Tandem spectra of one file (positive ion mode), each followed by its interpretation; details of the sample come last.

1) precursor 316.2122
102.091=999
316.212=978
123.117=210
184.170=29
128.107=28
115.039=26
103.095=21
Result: C16H30NO5+; most likely C16H29NO5 as [M+H]+. No structure assigned. Retention time: 1.8 min.
Peaks:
316.212 C16H30NO5+ precursor
102.091 C5H12NO+
Structure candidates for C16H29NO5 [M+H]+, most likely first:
COC(=O)CCC(=O)OCCN1C(C)(C)CC(O)CC1(C)C 0.11
CC1(C)CC(OC(=O)CCCC(=O)O)CC(C)(C)N1CCO (in silico) 0.03
COC(=O)CCC(=O)OC1CC(C)(C)N(CCO)C(C)(C)C1 (in silico) 0.03
other 0.83

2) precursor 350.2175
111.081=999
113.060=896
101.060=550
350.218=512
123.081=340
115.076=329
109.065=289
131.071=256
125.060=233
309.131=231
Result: C16H32NO7+; most likely C16H28O7 as [M+NH4]+. No structure assigned. Retention time: 4.6 min.
Peaks:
350.218 C16H32NO7+ precursor
115.076 C6H11O2+
113.060 C6H9O2+
111.081 C7H11O+
109.065 C7H9O+
101.060 C5H9O2+

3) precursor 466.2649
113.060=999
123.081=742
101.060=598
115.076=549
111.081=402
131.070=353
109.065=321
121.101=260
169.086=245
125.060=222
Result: C21H40NO10+; most likely C21H36O10 as [M+NH4]+. No structure assigned. Retention time: 5.6 min.
Peaks:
115.076 C6H11O2+
113.060 C6H9O2+
111.081 C7H11O+
109.065 C7H9O+
101.060 C5H9O2+

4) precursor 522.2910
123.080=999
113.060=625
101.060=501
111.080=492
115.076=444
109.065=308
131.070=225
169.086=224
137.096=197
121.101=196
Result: C24H44NO11+; most likely C24H40O11 as [M+NH4]+. No structure assigned. Retention time: 6.0 min.
Peaks:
115.076 C6H11O2+
113.060 C6H9O2+
111.080 C7H11O+
109.065 C7H9O+
101.060 C5H9O2+

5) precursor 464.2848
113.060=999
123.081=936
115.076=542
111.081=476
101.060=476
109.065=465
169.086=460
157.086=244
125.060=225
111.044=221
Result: C22H42NO9+; most likely C22H38O9 as [M+NH4]+. No structure assigned. Retention time: 6.3 min.
Peaks:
115.076 C6H11O2+
113.060 C6H9O2+
111.081 C7H11O+
111.044 C6H7O2+
109.065 C7H9O+
101.060 C5H9O2+

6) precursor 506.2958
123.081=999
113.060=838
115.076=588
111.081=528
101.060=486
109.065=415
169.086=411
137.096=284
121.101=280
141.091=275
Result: The ion is C24H44NO10+. Retention time: 6.8 min.
Peaks:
115.076 C6H11O2+
113.060 C6H9O2+
111.081 C7H11O+
109.065 C7H9O+
101.060 C5H9O2+

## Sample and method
Mass spectrometer: Q Exactive
Run type: blank
Method: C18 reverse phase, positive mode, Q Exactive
Data set: Populus trees 153 microbial isolates
